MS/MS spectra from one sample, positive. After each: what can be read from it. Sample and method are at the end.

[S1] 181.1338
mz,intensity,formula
55.055,335,C4H7+
57.071,219,C4H9+
72.082,302,C4H10N+
82.066,41,C5H8N+ (C5H9NO lost)
83.050,999,C5H7O+ (C5H10N2 lost)
100.076,584,C5H10NO+ (C5H7N lost)
154.123,244,C9H16NO+ (HCN lost)
164.053,45,
Annotation: C10H17N2O+; most likely C10H16N2O as [M+H]+. No structure assigned. (p = 0.91). RT 148 s.

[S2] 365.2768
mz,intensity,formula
57.071,33,C4H9+
58.066,19,C3H8N+
67.055,36,C5H7+
69.996,20,
71.086,25,C5H11+
79.055,458,C6H7+
80.058,252,
81.071,34,C6H9+
91.055,63,C7H7+
92.058,35,
93.070,25,C7H9+
95.086,52,C7H11+
105.070,43,C8H9+
106.074,23,
107.086,471,C8H11+
108.089,422,
109.065,27,C7H9O+
109.102,23,C8H13+
126.053,209,C4H9NNaO2+
228.132,33,
240.232,186,C15H30NO+
262.214,159,
287.148,26,
288.153,153,
305.110,22,
307.272,210,
329.248,21,
365.278,999,C19H38N2NaO3+ precursor
Annotation: Lauramidopropyl betaine, CCCCCCCCCCCC(=O)NCCC[N+](C)(C)CC(=O)[O-] or a close isomer (C19H38N2O3, [M+Na]+). (p = 0.93). RT 162 s.
Candidates for C19H38N2O3 [M+Na]+, with the chance of each: Lauramidopropyl betaine, CCCCCCCCCCCC(=O)NCCC[N+](C)(C)CC(=O)[O-]: 0.93 | none of these: 0.07

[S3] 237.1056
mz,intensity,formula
120.081,46,C8H10N+
147.092,407,C9H11N2+ (C3H6OS lost)
155.150,46,
173.108,73,C11H13N2+ (CH4OS lost)
177.048,48,C9H9N2S+ (C3H8O lost)
178.056,69,
187.124,42,C12H15N2+ (H2OS lost)
191.064,999,C10H11N2S+ (C2H6O lost)
205.080,180,C11H13N2S+ (CH4O lost)
219.096,709,C12H15N2S+ (H2O lost)
220.104,141,C12H16N2S+•
237.106,592,C12H17N2OS+ precursor
Annotation: Tentative composition C12H17N2OS+. This ion alone may not settle the call. (p = 0.52). RT 143 s.

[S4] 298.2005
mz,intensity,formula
56.050,66,C3H6N+
57.071,71,C4H9+
67.055,81,C5H7+
69.071,60,C5H9+
81.071,81,C6H9+
93.071,84,C7H9+
95.086,118,C7H11+
108.081,72,C7H10N+
109.102,335,C8H13+
119.086,180,C9H11+
121.102,64,C9H13+
136.112,475,C9H14N+
137.096,198,C9H13O+
147.081,66,C10H11O+
154.123,107,C9H16NO+
164.107,142,C10H14NO+
165.091,298,C10H13O2+
178.123,79,C11H16NO+
182.118,499,C10H16NO2+
183.102,102,C10H15O3+
206.118,62,
224.128,180,C12H18NO3+ (C4H10O lost)
238.181,408,C14H24NO2+ (C2H4O2 lost)
239.164,69,
256.191,999,C14H26NO3+ (C2H2O lost)
280.192,92,C16H26NO3+ (H2O lost)
280.264,383,
298.202,702,C16H28NO4+ precursor
Annotation: Composition C16H28NO4+; not identified further. (p = 0.99). RT 165 s.

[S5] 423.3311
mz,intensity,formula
57.071,152,C4H9+
59.050,999,C3H7O+
115.112,105,C7H15O+
117.091,58,C6H13O2+
173.154,133,C10H21O2+
Annotation: Composition C22H47O7+; not identified further. (p = 0.99). RT 179 s.
Candidates for C22H46O7 [M+H]+, with the chance of each: CCCCOCC(C)OCC(C)OCC(C)OCC(C)OCC(C)OCC(C)O: 0.23 | CCCCOC(C)COC(C)COC(C)COC(C)COC(C)COC(C)CO: 0.06 | CC(C)COC(C)COC(C)COC(C)COC(C)COC(C)COC(C)CO: 0.05 | none of these: 0.66

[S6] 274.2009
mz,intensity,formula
57.071,107,C4H9+
67.055,41,C5H7+
71.086,83,C5H11+
72.082,47,C4H10N+
81.071,52,C6H9+
84.045,280,C4H6NO+
87.045,94,C4H7O2+
95.086,62,C7H11+
102.056,999,C4H8NO2+
162.076,497,C6H12NO4+
172.097,54,C8H14NO3+
274.202,587,C14H28NO4+ precursor
Annotation: C14H28NO4+; most likely C14H27NO4 as [M+H]+. No structure assigned. (p = 0.91). RT 155 s.
Candidates for C14H27NO4 [M+H]+, with the chance of each: CCCCCC(CC)NC(CCCC(=O)O)C(=O)O: 0.07 | 3-[2-carboxyethyl(octan-3-yl)amino]propanoic acid, CCCCCC(CC)N(CCC(=O)O)CCC(=O)O: 0.07 | none of these: 0.86

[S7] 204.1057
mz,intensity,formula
55.019,69,C3H3O+
55.055,233,C4H7+
58.996,527,C2H3S+
60.045,249,C2H6NO+
61.011,82,C2H5S+
73.011,169,C3H5S+
76.022,194,C2H6NS+
81.071,547,C6H9+
83.086,114,C6H11+
84.045,128,C4H6NO+
85.029,185,C4H5O2+
86.991,250,C3H3OS+
100.113,999,C6H14N+
105.001,182,C3H5O2S+ (C6H13N lost)
108.045,69,C6H6NO+ (C3H12OS lost)
112.113,74,C7H14N+ (C2H4O2S lost)
115.058,197,C6H11S+ (C3H7NO2 lost)
116.053,76,C5H10NS+ (C4H8O2 lost)
126.055,203,C6H8NO2+ (C3H10S lost)
138.055,349,
139.983,81,
141.073,69,C8H13S+ (CH5NO2 lost)
144.066,83,
158.100,345,C8H16NS+ (CH2O2 lost)
168.066,65,
187.079,922,C9H15O2S+ (NH3 lost)
190.003,93,
204.106,952,C9H18NO2S+ precursor
Annotation: C9H18NO2S+; most likely C9H17NO2S as [M+H]+. No structure assigned. Likely class: Carboxylic acids and derivatives. (p = 0.96). RT 142 s.
Candidates for C9H17NO2S [M+H]+, with the chance of each: 2-pentyl-1,3-thiazolidine-4-carboxylic acid, CCCCCC1NC(C(=O)O)CS1: 0.27 | 2-pentan-2-yl-1,3-thiazolidine-4-carboxylic acid, CCCC(C)C1NC(C(=O)O)CS1: 0.12 | CC(C)CCC1NC(C(=O)O)CS1 (in silico): 0.04 | CCC(C)CC1NC(C(=O)O)CS1 (in silico): 0.03 | none of these: 0.54

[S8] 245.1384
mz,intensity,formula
55.019,109,C3H3O+
55.055,605,C4H7+
57.034,240,C3H5O+
67.055,178,C5H7+
69.035,79,C4H5O+
69.071,182,C5H9+
72.082,72,
79.055,260,C6H7+
81.071,198,C6H9+
83.086,382,C6H11+
86.097,169,
91.055,133,C7H7+
93.070,168,C7H9+
95.086,141,C7H11+
97.102,721,C7H13+
105.071,92,C8H9+
107.086,330,C8H11+
109.101,83,C8H13+
111.081,84,C7H11O+
113.035,169,
123.081,103,C8H11O+
125.096,581,C8H13O+
131.086,93,C10H11+
141.091,70,C8H13O2+
189.112,641,C9H17O4+ (C3H4O lost)
203.944,108,
227.128,225,C12H19O4+ (H2O lost)
245.138,999,C12H21O5+ precursor
Annotation: Ion C12H21O5+; neutral C12H20O5, RDBE 3; structure open. RT 144 s.

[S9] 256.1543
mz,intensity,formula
55.055,51,C4H7+
57.071,57,C4H9+
60.045,85,C2H6NO+
67.055,69,C5H7+
69.071,62,C5H9+
81.071,65,C6H9+
88.076,47,C4H10NO+
93.070,44,C7H9+
95.086,60,C7H11+
109.065,391,C7H9O+
109.102,199,C8H13+
119.086,47,C9H11+
127.013,88,
136.112,128,C9H14N+
137.096,556,C9H13O+
154.123,999,C9H16NO+
178.123,51,C11H16NO+ (C2H6O3 lost)
196.134,723,C11H18NO2+ (C2H4O2 lost)
209.055,44,
214.144,100,C11H20NO3+ (C2H2O lost)
256.155,59,C13H22NO4+ precursor
Annotation: Composition C13H22NO4+; not identified further. (p = 0.99). RT 149 s.

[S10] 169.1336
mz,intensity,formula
55.055,47,C4H7+
57.034,48,C3H5O+
67.055,160,C5H7+
69.071,35,C5H9+
79.055,61,C6H7+ (C3H10N2O lost)
81.071,241,C6H9+ (C3H8N2O lost)
86.957,76,
86.965,47,
95.050,35,C6H7O+ (C3H10N2 lost)
95.086,147,C7H11+ (C2H6N2O lost)
96.081,92,C6H10N+ (C3H7NO lost)
105.070,57,C8H9+ (CH8N2O lost)
107.086,95,C8H11+ (CH6N2O lost)
109.065,96,C7H9O+ (C2H8N2 lost)
109.102,70,C8H13+ (CH4N2O lost)
117.967,57,
123.068,44,
123.081,139,C8H11O+ (CH6N2 lost)
123.117,58,
124.076,169,C7H10NO+ (C2H7N lost)
124.112,136,C8H14N+ (CH3NO lost)
133.102,41,
134.096,44,C9H12N+ (H2O + NH3 lost)
140.983,35,
140.995,128,
151.076,67,
152.107,849,C9H14NO+ (NH3 lost)
169.134,999,C9H17N2O+ precursor
Annotation: Tentative composition C9H17N2O+. (p = 0.87). RT 118 s.

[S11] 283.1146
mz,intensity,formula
55.055,40,C4H7+
57.071,67,C4H9+
67.055,53,C5H7+
69.071,70,C5H9+
71.050,46,C4H7O+
79.055,47,C6H7+
81.071,121,C6H9+
83.086,35,C6H11+
91.055,27,C7H7+
93.071,60,C7H9+
95.086,48,C7H11+
99.081,59,C6H11O+
105.070,37,C8H9+
107.086,35,C8H11+
109.101,28,C8H13+
113.060,49,C6H9O2+
119.086,35,C9H11+
121.102,43,C9H13+
141.091,72,C8H13O2+
145.102,35,C11H13+
163.112,55,C11H15O+
177.089,96,C9H14NaO2+
201.112,28,C10H17O4+ (C2H3NaO2 lost)
208.884,39,
223.095,115,C10H16NaO4+ (C2H4O2 lost)
223.180,30,
247.169,36,
283.116,999,C12H20NaO6+ precursor
Annotation: C12H20NaO6+; most likely C12H20O6 as [M+Na]+. No structure assigned. (p = 0.98). RT 160 s.

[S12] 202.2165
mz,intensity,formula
57.071,68,C4H9+
58.066,41,C3H8N+
72.082,66,C4H10N+
86.097,52,C5H12N+
100.113,213,C6H14N+
118.087,47,
142.159,999,C9H20N+ (C3H8O lost)
184.206,54,C12H26N+ (H2O lost)
202.217,755,C12H28NO+ precursor
Annotation: C12H28NO+; most likely C12H27NO as [M+H]+. No structure assigned. (p = 0.96). RT 151 s.
Candidates for C12H27NO [M+H]+, with the chance of each: 4-(dibutylamino)butan-2-ol, CCCCN(CCCC)CCC(C)O (in silico): 0.16 | none of these: 0.84

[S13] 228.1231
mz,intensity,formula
55.055,67,C4H7+
81.071,50,C6H9+
95.086,194,C7H11+
97.102,74,C7H13+
123.081,165,C8H11O+
140.107,156,C8H14NO+ (C3H4O3 lost)
141.091,88,C8H13O2+ (C3H5NO2 lost)
163.940,44,
186.113,999,C9H16NO3+ (C2H2O lost)
Annotation: Composition C11H18NO4+; not identified further. (p = 0.98). RT 145 s.

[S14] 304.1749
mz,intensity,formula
67.055,93,C5H7+
69.071,64,C5H9+
79.055,78,C6H7+
81.071,205,C6H9+
91.055,42,C7H7+
93.071,245,C7H9+
95.086,93,C7H11+
107.086,111,C8H11+
109.101,63,C8H13+
113.060,388,C6H9O2+
118.087,134,
121.102,745,C9H13+
123.117,92,C9H15+
125.060,58,C7H9O2+
139.112,104,C9H15O+
149.097,152,C10H13O+
167.107,647,C10H15O2+
185.118,96,C10H17O3+
227.128,999,C12H19O4+ (C2H7NO2 lost)
255.124,50,C13H19O5+ (CH7NO lost)
286.275,53,
Annotation: Composition C14H26NO6+; not identified further. (p = 0.99). RT 159 s.

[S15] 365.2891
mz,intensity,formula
57.071,133,C4H9+
59.050,999,C3H7O+
115.112,110,C7H15O+
117.091,53,C6H13O2+
173.154,121,C10H21O2+
Annotation: C19H41O6+; most likely C19H40O6 as [M+H]+. No structure assigned. (p = 0.98). RT 174 s.
Candidates for C19H40O6 [M+H]+, with the chance of each: 5,8,11,14-tetramethyl-4,7,10,13,16-pentaoxaicosan-2-ol, CCCCOCC(C)OCC(C)OCC(C)OCC(C)OCC(C)O: 0.08 | CCCCOC(C)COC(C)COC(C)COC(C)COC(C)CO: 0.06 | none of these: 0.86

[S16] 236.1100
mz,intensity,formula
57.071,53,C4H9+
146.060,32,C9H8NO+ (C4H10S lost)
147.068,103,C9H9NO+•
179.040,140,C9H9NOS+•
180.048,194,C9H10NOS+ (C4H8 lost)
187.100,12,
188.107,76,C12H14NO+ (CH4S lost)
193.056,26,C10H11NOS+•
203.131,24,C13H17NO+•
206.063,15,
220.080,42,C12H14NOS+ (CH4 lost)
221.088,12,
236.111,999,C13H18NOS+ precursor
Annotation: C13H18NOS+; most likely C13H17NOS as [M+H]+. No structure assigned. (p = 0.97). RT 175 s.

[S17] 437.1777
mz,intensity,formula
67.055,18,C5H7+
79.055,17,C6H7+
81.071,17,C6H9+
91.055,71,C7H7+
95.050,23,C6H7O+
105.071,58,C8H9+
107.050,43,C7H7O+
117.070,100,C9H9+
119.086,19,C9H11+
129.070,33,C10H9+
131.086,67,C10H11+
133.102,68,C10H13+
142.078,44,C11H10+•
147.081,17,C10H11O+
157.101,23,C12H13+
175.112,90,C12H15O+
235.133,109,C14H19O3+
317.136,81,
377.157,372,C18H26NaO7+ (C2H4O2 lost)
437.180,999,C20H30NaO9+ precursor
Annotation: C20H30NaO9+; most likely C20H30O9 as [M+Na]+. No structure assigned. (p = 0.96). RT 160 s.
Candidates for C20H30O9 [M+Na]+, with the chance of each: C=C(CCOC(C)=O)CC1CC(OC(C)=O)C(OC(C)=O)C(CCOC(C)=O)O1: 0.11 | CC(=O)OC(C)CC(CC(CC1CC2CC(CC(=O)O2)O1)OC(C)=O)OC(C)=O (in silico): 0.09 | CC(=O)OC(C)CC(CC(CC1CC(OC(C)=O)C=CO1)OC(C)=O)OC(C)=O (in silico): 0.05 | C=CC(CC(COC(C)=O)OC(C)=O)OC(C=C)CC(COC(C)=O)OC(C)=O: 0.04 | none of these: 0.71

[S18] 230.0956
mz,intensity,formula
60.082,289,C3H10N+
68.050,84,C4H6N+
69.058,97,
100.022,75,C4H6NS+
118.086,45,C5H12NO2+
127.033,999,C5H7N2S+
169.986,334,
170.914,144,
171.982,43,
186.106,418,C8H16N3S+ (CO2 lost)
188.925,228,
193.930,114,
206.891,218,
211.941,87,
230.096,290,C9H16N3O2S+ precursor
Annotation: Composition C9H16N3O2S+; not identified further. Likely class: Carboxylic acids and derivatives. (p = 1.00). RT 22 s.

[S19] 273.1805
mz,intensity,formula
57.071,57,C4H9+
58.066,42,C3H8N+
67.055,66,C5H7+
69.071,84,C5H9+
69.979,46,
81.071,67,C6H9+
93.071,69,C7H9+
94.066,58,C6H8N+
95.086,80,C7H11+
107.086,43,C8H11+
109.102,207,C8H13+
119.086,65,C9H11+
127.112,76,C8H15O+
134.097,44,C9H12N+
136.112,258,C9H14N+
154.123,281,C9H16NO+
196.134,999,C11H18NO2+ (C2H7NO2 lost)
214.144,128,C11H20NO3+ (C2H5NO lost)
255.215,268,
255.252,207,
Annotation: C13H25N2O4+; most likely C13H21NO4 as [M+NH4]+. No structure assigned. (p = 0.90). RT 164 s.

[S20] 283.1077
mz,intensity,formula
91.055,527,C7H7+
120.045,430,C7H6NO+
136.076,170,C8H10NO+
137.071,999,C7H9N2O+
255.113,151,C15H15N2O2+ (CO lost)
283.108,617,C16H15N2O3+ precursor
Annotation: Tentative composition C16H15N2O3+. (p = 0.73). RT 141 s.

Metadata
Source: Mus musculus
MS platform: Q Exactive Plus
Preparation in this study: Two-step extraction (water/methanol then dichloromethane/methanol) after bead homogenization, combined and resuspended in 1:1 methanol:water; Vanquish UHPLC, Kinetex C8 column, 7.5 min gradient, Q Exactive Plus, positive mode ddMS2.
Sample: latitude and longitude as deposited: 35.19 N, 97.44 W; health: healthy; method: C8 reverse phase, positive polarity, ddMS2, Q Exactive Plus; treatment: uninfected control; extract: methanol-water then dichloromethane-methanol; material: lung tissue
Dataset: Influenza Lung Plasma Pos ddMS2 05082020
